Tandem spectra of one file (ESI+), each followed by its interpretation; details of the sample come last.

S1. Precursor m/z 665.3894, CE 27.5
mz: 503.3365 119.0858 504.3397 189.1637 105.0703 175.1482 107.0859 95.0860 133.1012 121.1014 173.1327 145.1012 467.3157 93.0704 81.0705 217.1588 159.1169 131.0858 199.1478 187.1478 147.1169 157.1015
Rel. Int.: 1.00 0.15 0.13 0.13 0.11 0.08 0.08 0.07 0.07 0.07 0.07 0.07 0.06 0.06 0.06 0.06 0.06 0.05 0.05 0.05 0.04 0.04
Ion C36H57O11+, likely [M+H]+ of C36H56O11; structure open. Confidence 0.99.
Peak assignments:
  81.0705 C6H9+
  93.0704 C7H9+
  95.0860 C7H11+
  105.0703 C8H9+
  107.0859 C8H11+
  119.0858 C9H11+
  121.1014 C9H13+
  131.0858 C10H11+
  133.1012 C10H13+
  145.1012 C11H13+
  147.1169 C11H15+
  157.1015 C12H13+
  159.1169 C12H15+
  173.1327 C13H17+
  175.1482 C13H19+
  187.1478 C14H19+
  189.1637 C14H21+
  199.1478 C15H19+
  217.1588 C15H21O+
  467.3157 C30H43O4+ (C6H14O7 lost)
  503.3365 C30H47O6+ (C6H10O5 lost)

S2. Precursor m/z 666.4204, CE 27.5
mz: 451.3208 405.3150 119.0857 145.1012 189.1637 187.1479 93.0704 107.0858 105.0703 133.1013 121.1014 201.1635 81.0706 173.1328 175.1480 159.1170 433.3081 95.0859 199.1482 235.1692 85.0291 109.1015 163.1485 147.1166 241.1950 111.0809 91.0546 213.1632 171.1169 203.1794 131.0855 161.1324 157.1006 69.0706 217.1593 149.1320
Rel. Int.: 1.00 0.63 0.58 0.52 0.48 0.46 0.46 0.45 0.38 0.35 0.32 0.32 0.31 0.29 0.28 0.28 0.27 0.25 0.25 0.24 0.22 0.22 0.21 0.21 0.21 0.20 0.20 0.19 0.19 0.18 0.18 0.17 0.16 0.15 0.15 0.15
Level 3: related to the [M+NH4]+ ion of Ilexhainanoside D, CC1(C)CCC2(C(=O)OC3OC(CO)C(O)C(O)C3O)CCC3(C)C(=CCC4C5(C)CCC(O)C(C)(C(=O)O)C5CCC43C)C2C1O, with -O (-15.9949 Da). Formula C36H56O10, [M+NH4]+. Likely change: one oxygen fewer (a deoxy form). The link is tentative.
Peak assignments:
  81.0706 C6H9+
  85.0291 C4H5O2+
  91.0546 C7H7+
  93.0704 C7H9+
  95.0859 C7H11+
  105.0703 C8H9+
  107.0858 C8H11+
  109.1015 C8H13+
  119.0857 C9H11+
  121.1014 C9H13+
  131.0855 C10H11+
  133.1013 C10H13+
  145.1012 C11H13+
  147.1166 C11H15+
  149.1320 C11H17+
  157.1006 C12H13+
  159.1170 C12H15+
  161.1324 C12H17+
  163.1485 C12H19+
  171.1169 C13H15+
  173.1328 C13H17+
  175.1480 C13H19+
  187.1479 C14H19+
  189.1637 C14H21+
  199.1482 C15H19+
  201.1635 C15H21+
  203.1794 C15H23+
  213.1632 C16H21+
  235.1692 C15H23O2+

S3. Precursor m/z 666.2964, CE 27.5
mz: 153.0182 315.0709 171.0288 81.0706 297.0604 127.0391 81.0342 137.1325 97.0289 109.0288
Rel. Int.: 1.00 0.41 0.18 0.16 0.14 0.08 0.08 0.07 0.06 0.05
The ion is C29H48NO16+. Confidence 0.91.
Peak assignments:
  81.0342 C5H5O+
  81.0706 C6H9+
  97.0289 C5H5O2+
  109.0288 C6H5O2+
  127.0391 C6H7O3+
  137.1325 C10H17+
  153.0182 C7H5O4+
  171.0288 C7H7O5+
  297.0604 C13H13O8+
  315.0709 C13H15O9+

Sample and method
Organism listed for the study: Callistemon rigidus
MS platform: Q Exactive
Study: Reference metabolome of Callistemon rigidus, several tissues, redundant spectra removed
